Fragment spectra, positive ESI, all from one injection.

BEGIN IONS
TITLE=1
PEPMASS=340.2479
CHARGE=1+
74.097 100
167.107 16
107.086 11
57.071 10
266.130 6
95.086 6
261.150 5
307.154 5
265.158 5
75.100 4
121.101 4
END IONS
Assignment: Composition C19H34NO4+; not identified further. (p = 1.00). Retention time: 4.1 min.
Annotated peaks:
57.071 C4H9+
95.086 C7H11+
107.086 C8H11+
167.107 C10H15O2+

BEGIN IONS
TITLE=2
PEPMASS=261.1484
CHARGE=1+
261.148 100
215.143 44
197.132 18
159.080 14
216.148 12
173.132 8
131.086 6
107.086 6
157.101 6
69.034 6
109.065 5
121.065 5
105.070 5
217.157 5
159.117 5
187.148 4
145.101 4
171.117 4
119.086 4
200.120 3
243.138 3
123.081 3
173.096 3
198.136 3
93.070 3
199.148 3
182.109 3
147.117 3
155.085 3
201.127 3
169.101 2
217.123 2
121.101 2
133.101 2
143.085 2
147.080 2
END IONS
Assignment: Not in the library, but it fragments like Terrecyclic Acid (C=C1C(=O)CC2C3CCC(C(=O)O)C12CC3(C)C) offset by +12.0000 = +C. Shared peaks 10, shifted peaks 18. So [M+H]+ of C16H20O3. Treat the relationship as a lead only. Retention time: 4.2 min.
Annotated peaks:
93.070 C7H9+
105.070 C8H9+
107.086 C8H11+
109.065 C7H9O+
119.086 C9H11+
121.065 C8H9O+
123.081 C8H11O+
143.085 C11H11+
147.080 C10H11O+
155.085 C12H11+
157.101 C12H13+
159.080 C11H11O+
169.101 C13H13+ (C3H8O3 lost)
171.117 C13H15+ (C3H6O3 lost)
173.096 C12H13O+ (C4H8O2 lost)
187.148 C14H19+ (C2H2O3 lost)
197.132 C15H17+ (CH2O2 + H2O lost)
199.148 C15H19+ (CH2O3 lost)
215.143 C15H19O+ (CH2O2 lost)
243.138 C16H19O2+ (H2O lost)
261.148 C16H21O3+ precursor

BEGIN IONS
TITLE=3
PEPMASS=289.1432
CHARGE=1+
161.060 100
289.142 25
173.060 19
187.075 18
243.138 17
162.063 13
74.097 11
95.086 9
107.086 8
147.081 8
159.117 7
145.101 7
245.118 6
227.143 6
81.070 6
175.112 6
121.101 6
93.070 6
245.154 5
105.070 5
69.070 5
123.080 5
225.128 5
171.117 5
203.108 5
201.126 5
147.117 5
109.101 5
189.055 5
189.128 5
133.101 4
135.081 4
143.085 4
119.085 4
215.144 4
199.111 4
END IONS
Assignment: C17H21O4+; most likely C17H20O4 as [M+H]+. No structure assigned. Class: Prenol lipids. (p = 0.92). Retention time: 4.0 min.
Structure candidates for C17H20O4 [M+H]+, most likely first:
CC1(C(=O)O)CCCC2(C)c3ccc(O)cc3C(=O)CC12: 28%
none of these: 72%
Annotated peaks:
69.070 C5H9+
81.070 C6H9+
93.070 C7H9+
95.086 C7H11+
105.070 C8H9+
107.086 C8H11+
109.101 C8H13+
119.085 C9H11+
123.080 C8H11O+
135.081 C9H11O+
143.085 C11H11+
147.081 C10H11O+
161.060 C10H9O2+
171.117 C13H15+
173.060 C11H9O2+
175.112 C12H15O+
187.075 C12H11O2+
189.055 C11H9O3+
189.128 C13H17O+
199.111 C14H15O+ (C3H6O3 lost)
203.108 C13H15O2+ (C4H6O2 lost)
215.144 C15H19O+ (C2H2O3 lost)
225.128 C16H17O+ (CH2O2 + H2O lost)
227.143 C16H19O+ (CH2O3 lost)
243.138 C16H19O2+ (CH2O2 lost)
245.118 C15H17O3+ (C2H4O lost)
245.154 C16H21O2+ (CO2 lost)
289.142 C17H21O4+ precursor

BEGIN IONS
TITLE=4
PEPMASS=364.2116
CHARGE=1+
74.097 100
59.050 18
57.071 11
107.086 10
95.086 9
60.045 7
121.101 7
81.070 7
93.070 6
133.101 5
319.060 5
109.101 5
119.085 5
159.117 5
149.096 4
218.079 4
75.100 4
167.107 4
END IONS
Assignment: Composition C20H30NO5+; not identified further. (p = 0.98). Retention time: 4.1 min.
Annotated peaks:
57.071 C4H9+
59.050 C3H7O+
81.070 C6H9+
93.070 C7H9+
95.086 C7H11+
107.086 C8H11+
109.101 C8H13+
119.085 C9H11+
167.107 C10H15O2+

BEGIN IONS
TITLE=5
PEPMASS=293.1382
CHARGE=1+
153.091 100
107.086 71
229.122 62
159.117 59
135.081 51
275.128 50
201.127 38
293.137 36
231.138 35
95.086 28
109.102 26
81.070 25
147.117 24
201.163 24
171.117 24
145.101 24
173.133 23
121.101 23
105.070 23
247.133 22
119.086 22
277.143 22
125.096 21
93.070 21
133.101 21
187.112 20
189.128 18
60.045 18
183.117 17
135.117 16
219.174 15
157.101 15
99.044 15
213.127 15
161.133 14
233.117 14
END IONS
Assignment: C16H21O5+; most likely C16H20O5 as [M+H]+. No structure assigned. (p = 0.84). Retention time: 4.2 min.
Annotated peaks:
81.070 C6H9+
93.070 C7H9+
95.086 C7H11+
99.044 C5H7O2+
105.070 C8H9+
107.086 C8H11+
109.102 C8H13+
119.086 C9H11+
125.096 C8H13O+
135.081 C9H11O+
153.091 C9H13O2+
157.101 C12H13+
161.133 C12H17+
171.117 C13H15+
183.117 C14H15+
187.112 C13H15O+
189.128 C13H17O+
201.127 C14H17O+ (C2H4O4 lost)
213.127 C15H17O+ (CH4O4 lost)
229.122 C15H17O2+ (CH2O2 + H2O lost)
231.138 C15H19O2+ (CH2O3 lost)
233.117 C14H17O3+ (C2H4O2 lost)
247.133 C15H19O3+ (CH2O2 lost)
275.128 C16H19O4+ (H2O lost)
293.137 C16H21O5+ precursor

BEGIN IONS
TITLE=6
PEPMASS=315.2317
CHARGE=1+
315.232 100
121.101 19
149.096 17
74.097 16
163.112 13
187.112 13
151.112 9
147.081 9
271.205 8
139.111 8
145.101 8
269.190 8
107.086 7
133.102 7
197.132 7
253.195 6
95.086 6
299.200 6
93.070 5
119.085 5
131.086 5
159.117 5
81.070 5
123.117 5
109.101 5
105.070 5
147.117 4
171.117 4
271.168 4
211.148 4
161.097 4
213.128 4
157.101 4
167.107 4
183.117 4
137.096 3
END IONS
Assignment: Composition C21H31O2+; not identified further. (p = 1.00). Retention time: 3.9 min.
Structure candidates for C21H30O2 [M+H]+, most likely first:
16-Dehydropregnenolone, CC(=O)C1=CCC2C3CC=C4CC(O)CCC4(C)C3CCC12C: 12%
none of these: 88%
Annotated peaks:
81.070 C6H9+
93.070 C7H9+
95.086 C7H11+
105.070 C8H9+
107.086 C8H11+
109.101 C8H13+
119.085 C9H11+
137.096 C9H13O+
139.111 C9H15O+
147.081 C10H11O+
151.112 C10H15O+
157.101 C12H13+
161.097 C11H13O+
163.112 C11H15O+
167.107 C10H15O2+
171.117 C13H15+
183.117 C14H15+
187.112 C13H15O+
197.132 C15H17+
211.148 C16H19+
213.128 C15H17O+
253.195 C19H25+ (C2H6O2 lost)
269.190 C19H25O+ (C2H6O lost)
271.205 C19H27O+ (C2H4O lost)
299.200 C20H27O2+ (CH4 lost)
315.232 C21H31O2+ precursor

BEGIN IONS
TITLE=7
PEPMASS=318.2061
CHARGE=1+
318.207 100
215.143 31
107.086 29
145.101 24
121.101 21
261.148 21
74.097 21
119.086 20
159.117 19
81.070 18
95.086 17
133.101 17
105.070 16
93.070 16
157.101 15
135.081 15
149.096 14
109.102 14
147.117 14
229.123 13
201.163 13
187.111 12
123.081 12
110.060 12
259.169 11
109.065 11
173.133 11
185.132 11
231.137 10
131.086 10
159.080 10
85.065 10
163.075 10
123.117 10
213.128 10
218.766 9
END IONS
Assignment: Composition C19H28NO3+; not identified further. (p = 0.97). Retention time: 3.9 min.
Annotated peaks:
74.097 C4H12N+
81.070 C6H9+
85.065 C5H9O+
93.070 C7H9+
95.086 C7H11+
105.070 C8H9+
107.086 C8H11+
109.065 C7H9O+
109.102 C8H13+
110.060 C6H8NO+
119.086 C9H11+
123.081 C8H11O+
135.081 C9H11O+
157.101 C12H13+
159.080 C11H11O+
163.075 C10H11O2+
185.132 C14H17+
187.111 C13H15O+
201.163 C15H21+
213.128 C15H17O+
215.143 C15H19O+
229.123 C15H17O2+ (C4H11NO lost)
231.137 C15H19O2+ (C4H9NO lost)
259.169 C17H23O2+ (C2H5NO lost)
261.148 C16H21O3+ (C3H7N lost)
318.207 C19H28NO3+ precursor

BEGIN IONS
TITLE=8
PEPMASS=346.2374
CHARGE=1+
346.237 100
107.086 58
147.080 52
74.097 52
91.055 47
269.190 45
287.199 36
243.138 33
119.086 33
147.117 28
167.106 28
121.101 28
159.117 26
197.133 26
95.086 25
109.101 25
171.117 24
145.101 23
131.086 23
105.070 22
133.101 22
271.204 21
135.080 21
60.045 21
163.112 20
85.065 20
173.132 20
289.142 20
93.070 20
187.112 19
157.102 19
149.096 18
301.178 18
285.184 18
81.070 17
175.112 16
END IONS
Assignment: Composition C21H32NO3+; not identified further. (p = 0.99). Retention time: 3.9 min.
Annotated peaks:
81.070 C6H9+
85.065 C5H9O+
91.055 C7H7+
93.070 C7H9+
95.086 C7H11+
105.070 C8H9+
107.086 C8H11+
109.101 C8H13+
119.086 C9H11+
135.080 C9H11O+
147.080 C10H11O+
157.102 C12H13+
163.112 C11H15O+
167.106 C10H15O2+
171.117 C13H15+
175.112 C12H15O+
187.112 C13H15O+
197.133 C15H17+
243.138 C16H19O2+
269.190 C19H25O+ (C2H7NO2 lost)
346.237 C21H32NO3+ precursor

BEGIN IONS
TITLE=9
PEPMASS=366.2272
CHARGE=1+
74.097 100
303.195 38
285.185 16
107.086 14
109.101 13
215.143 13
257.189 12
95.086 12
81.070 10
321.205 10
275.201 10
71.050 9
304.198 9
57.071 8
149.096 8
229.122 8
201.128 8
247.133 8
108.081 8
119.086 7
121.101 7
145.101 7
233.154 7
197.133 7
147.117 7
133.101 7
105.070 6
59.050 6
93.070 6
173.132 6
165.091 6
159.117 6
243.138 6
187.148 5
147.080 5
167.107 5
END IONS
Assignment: Composition C20H32NO5+; not identified further. (p = 1.00). Retention time: 4.0 min.
Annotated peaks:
57.071 C4H9+
59.050 C3H7O+
71.050 C4H7O+
81.070 C6H9+
93.070 C7H9+
95.086 C7H11+
105.070 C8H9+
107.086 C8H11+
109.101 C8H13+
119.086 C9H11+
147.080 C10H11O+
165.091 C10H13O2+
167.107 C10H15O2+
187.148 C14H19+
197.133 C15H17+
201.128 C14H17O+
215.143 C15H19O+
233.154 C15H21O2+
247.133 C15H19O3+
257.189 C18H25O+
275.201 C18H27O2+ (C2H5NO3 lost)
285.185 C19H25O2+ (CH7NO3 lost)

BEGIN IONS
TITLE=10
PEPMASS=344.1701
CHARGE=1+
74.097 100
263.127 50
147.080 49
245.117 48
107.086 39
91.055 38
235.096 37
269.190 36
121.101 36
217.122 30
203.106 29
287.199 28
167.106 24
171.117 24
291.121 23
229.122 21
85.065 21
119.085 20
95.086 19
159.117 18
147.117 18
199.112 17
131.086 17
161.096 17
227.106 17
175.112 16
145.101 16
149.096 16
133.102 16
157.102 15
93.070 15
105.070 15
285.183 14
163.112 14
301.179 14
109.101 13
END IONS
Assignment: Composition C16H26NO7+; not identified further. (p = 0.94). Retention time: 3.9 min.
Annotated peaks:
85.065 C5H9O+
91.055 C7H7+
93.070 C7H9+
95.086 C7H11+
105.070 C8H9+
107.086 C8H11+
109.101 C8H13+
119.085 C9H11+
147.080 C10H11O+
157.102 C12H13+
161.096 C11H13O+
163.112 C11H15O+
167.106 C10H15O2+
171.117 C13H15+
175.112 C12H15O+
199.112 C14H15O+
203.106 C13H15O2+
217.122 C14H17O2+
229.122 C15H17O2+
235.096 C13H15O4+
245.117 C15H17O3+ (CH9NO4 lost)

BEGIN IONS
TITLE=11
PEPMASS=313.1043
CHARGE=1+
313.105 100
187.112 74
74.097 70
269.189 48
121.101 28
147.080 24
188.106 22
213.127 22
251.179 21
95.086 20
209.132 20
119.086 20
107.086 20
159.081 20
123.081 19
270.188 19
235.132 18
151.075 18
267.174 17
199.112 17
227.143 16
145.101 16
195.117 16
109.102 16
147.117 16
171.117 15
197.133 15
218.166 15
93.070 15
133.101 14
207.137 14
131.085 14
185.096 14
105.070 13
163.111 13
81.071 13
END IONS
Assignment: Composition C16H18NaO5+; not identified further. This ion alone may not settle the call. (p = 0.97). Retention time: 4.1 min.
Annotated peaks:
81.071 C6H9+
93.070 C7H9+
95.086 C7H11+
105.070 C8H9+
107.086 C8H11+
109.102 C8H13+
119.086 C9H11+
123.081 C8H11O+
147.080 C10H11O+
151.075 C9H11O2+
159.081 C11H11O+
163.111 C11H15O+
171.117 C13H15+
185.096 C13H13O+
187.112 C13H15O+
195.117 C15H15+
199.112 C14H15O+
313.105 C16H18NaO5+ precursor

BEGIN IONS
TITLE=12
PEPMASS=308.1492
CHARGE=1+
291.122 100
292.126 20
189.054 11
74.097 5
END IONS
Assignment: C16H22NO5+; most likely C16H18O5 as [M+NH4]+. No structure assigned. (p = 0.97). Retention time: 4.1 min.
Annotated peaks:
189.054 C11H9O3+
291.122 C16H19O5+ (NH3 lost)

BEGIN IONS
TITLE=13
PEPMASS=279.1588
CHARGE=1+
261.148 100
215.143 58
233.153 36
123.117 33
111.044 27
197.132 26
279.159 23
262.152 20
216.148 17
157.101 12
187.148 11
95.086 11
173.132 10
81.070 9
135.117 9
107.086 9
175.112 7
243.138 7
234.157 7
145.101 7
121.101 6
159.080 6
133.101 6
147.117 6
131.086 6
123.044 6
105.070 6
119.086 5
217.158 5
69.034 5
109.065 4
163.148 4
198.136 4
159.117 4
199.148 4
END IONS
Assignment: C16H23O4+; most likely C16H22O4 as [M+H]+. No structure assigned. (p = 0.96). Retention time: 4.1 min.
Annotated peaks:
69.034 C4H5O+
81.070 C6H9+
95.086 C7H11+
105.070 C8H9+
107.086 C8H11+
109.065 C7H9O+
111.044 C6H7O2+
119.086 C9H11+
123.044 C7H7O2+
157.101 C12H13+
159.080 C11H11O+
163.148 C12H19+
175.112 C12H15O+
187.148 C14H19+ (C2H4O4 lost)
197.132 C15H17+ (CH6O4 lost)
199.148 C15H19+ (CH4O4 lost)
215.143 C15H19O+ (CH2O2 + H2O lost)
217.158 C15H21O+ (CH2O3 lost)
233.153 C15H21O2+ (CH2O2 lost)
243.138 C16H19O2+ (2 H2O lost)
261.148 C16H21O3+ (H2O lost)
279.159 C16H23O4+ precursor

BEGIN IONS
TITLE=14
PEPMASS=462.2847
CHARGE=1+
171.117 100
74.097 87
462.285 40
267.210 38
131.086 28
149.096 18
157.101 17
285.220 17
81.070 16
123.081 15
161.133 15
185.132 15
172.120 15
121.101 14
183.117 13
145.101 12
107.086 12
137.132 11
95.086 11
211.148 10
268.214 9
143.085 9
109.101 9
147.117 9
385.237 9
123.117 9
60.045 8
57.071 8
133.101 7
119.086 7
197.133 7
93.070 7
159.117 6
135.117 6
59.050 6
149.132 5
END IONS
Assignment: Composition C26H40NO6+; not identified further. (p = 0.99). Retention time: 4.1 min.
Annotated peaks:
57.071 C4H9+
59.050 C3H7O+
81.070 C6H9+
93.070 C7H9+
95.086 C7H11+
107.086 C8H11+
109.101 C8H13+
119.086 C9H11+
123.081 C8H11O+
137.132 C10H17+
143.085 C11H11+
149.132 C11H17+
157.101 C12H13+
161.133 C12H17+
171.117 C13H15+
183.117 C14H15+
185.132 C14H17+
197.133 C15H17+
211.148 C16H19+
267.210 C20H27+
385.237 C24H33O4+ (C2H7NO2 lost)
462.285 C26H40NO6+ precursor

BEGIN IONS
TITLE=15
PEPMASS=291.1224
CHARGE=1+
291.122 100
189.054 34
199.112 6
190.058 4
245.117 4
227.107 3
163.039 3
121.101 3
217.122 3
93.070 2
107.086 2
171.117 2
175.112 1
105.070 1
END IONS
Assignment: Composition C16H19O5+; not identified further. (p = 0.99). Retention time: 4.1 min.
Annotated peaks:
93.070 C7H9+
105.070 C8H9+
107.086 C8H11+
163.039 C9H7O3+
171.117 C13H15+
175.112 C12H15O+
189.054 C11H9O3+
199.112 C14H15O+ (C2H4O4 lost)
217.122 C14H17O2+ (C2H2O3 lost)
227.107 C15H15O2+ (CH2O2 + H2O lost)
245.117 C15H17O3+ (CH2O2 lost)
291.122 C16H19O5+ precursor

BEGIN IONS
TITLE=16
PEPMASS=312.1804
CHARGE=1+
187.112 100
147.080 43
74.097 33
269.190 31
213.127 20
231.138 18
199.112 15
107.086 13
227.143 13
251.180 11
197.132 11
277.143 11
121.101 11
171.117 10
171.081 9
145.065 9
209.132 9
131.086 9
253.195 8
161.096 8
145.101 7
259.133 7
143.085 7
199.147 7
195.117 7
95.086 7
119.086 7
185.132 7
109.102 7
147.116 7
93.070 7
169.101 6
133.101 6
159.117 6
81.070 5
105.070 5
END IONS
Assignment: Composition C16H26NO5+; not identified further. (p = 0.97). Retention time: 4.2 min.
Annotated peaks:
81.070 C6H9+
93.070 C7H9+
95.086 C7H11+
105.070 C8H9+
107.086 C8H11+
109.102 C8H13+
119.086 C9H11+
143.085 C11H11+
145.065 C10H9O+
147.080 C10H11O+
161.096 C11H13O+
169.101 C13H13+
171.081 C12H11O+
171.117 C13H15+
185.132 C14H17+
187.112 C13H15O+
195.117 C15H15+
197.132 C15H17+
199.112 C14H15O+
213.127 C15H17O+ (CH9NO4 lost)
231.138 C15H19O2+ (CH7NO3 lost)
259.133 C16H19O3+ (2 H2O + NH3 lost)
277.143 C16H21O4+ (H2O + NH3 lost)

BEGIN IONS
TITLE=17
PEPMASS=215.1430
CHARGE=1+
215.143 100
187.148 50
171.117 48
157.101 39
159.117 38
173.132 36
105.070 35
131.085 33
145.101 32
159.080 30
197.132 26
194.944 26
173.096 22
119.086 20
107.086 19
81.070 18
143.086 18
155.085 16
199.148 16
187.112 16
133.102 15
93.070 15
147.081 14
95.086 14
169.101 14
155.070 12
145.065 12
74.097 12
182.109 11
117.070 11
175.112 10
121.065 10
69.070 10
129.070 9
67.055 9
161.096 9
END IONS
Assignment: Composition C15H19O+; not identified further. (p = 1.00). Retention time: 4.1 min.
Annotated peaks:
67.055 C5H7+
69.070 C5H9+
81.070 C6H9+
93.070 C7H9+
95.086 C7H11+
105.070 C8H9+
107.086 C8H11+
117.070 C9H9+ (C6H10O lost)
119.086 C9H11+ (C6H8O lost)
121.065 C8H9O+ (C7H10 lost)
129.070 C10H9+ (C5H10O lost)
143.086 C11H11+ (C4H8O lost)
145.065 C10H9O+ (C5H10 lost)
147.081 C10H11O+ (C5H8 lost)
155.085 C12H11+ (C3H8O lost)
157.101 C12H13+ (C3H6O lost)
159.080 C11H11O+ (C4H8 lost)
161.096 C11H13O+ (C4H6 lost)
169.101 C13H13+ (C2H6O lost)
171.117 C13H15+ (C2H4O lost)
173.096 C12H13O+ (C3H6 lost)
175.112 C12H15O+ (C3H4 lost)
182.109 C14H14+•
187.112 C13H15O+ (C2H4 lost)
187.148 C14H19+ (CO lost)
197.132 C15H17+ (H2O lost)
215.143 C15H19O+ precursor

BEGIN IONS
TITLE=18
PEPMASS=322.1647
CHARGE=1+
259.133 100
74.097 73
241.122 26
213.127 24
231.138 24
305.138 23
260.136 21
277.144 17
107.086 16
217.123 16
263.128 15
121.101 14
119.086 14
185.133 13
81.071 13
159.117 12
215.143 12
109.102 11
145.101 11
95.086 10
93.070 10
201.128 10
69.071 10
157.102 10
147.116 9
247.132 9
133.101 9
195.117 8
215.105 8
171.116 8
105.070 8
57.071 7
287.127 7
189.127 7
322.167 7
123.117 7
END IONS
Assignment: Composition C17H24NO5+; not identified further. (p = 0.99). Retention time: 3.9 min.
Annotated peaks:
57.071 C4H9+
69.071 C5H9+
81.071 C6H9+
93.070 C7H9+
95.086 C7H11+
105.070 C8H9+
107.086 C8H11+
109.102 C8H13+
119.086 C9H11+
157.102 C12H13+
185.133 C14H17+
189.127 C13H17O+
195.117 C15H15+
201.128 C14H17O+
213.127 C15H17O+
215.143 C15H19O+
217.123 C14H17O2+
231.138 C15H19O2+ (C2H5NO3 lost)
241.122 C16H17O2+ (CH7NO3 lost)
259.133 C16H19O3+ (CH5NO2 lost)
263.128 C15H19O4+ (C2H5NO lost)
277.144 C16H21O4+ (CH3NO lost)
287.127 C17H19O4+ (H2O + NH3 lost)
305.138 C17H21O5+ (NH3 lost)
322.167 C17H24NO5+ precursor

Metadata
Source given for the study: environmental samples
Acquired on: Q Exactive HF
Preparation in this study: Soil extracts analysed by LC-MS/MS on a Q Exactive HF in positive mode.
This injection: setting: forest; method: positive mode LC-MS/MS, Q Exactive HF; material: forest soil
Project: Tuebingen Forest Soil Meta-Metabolome
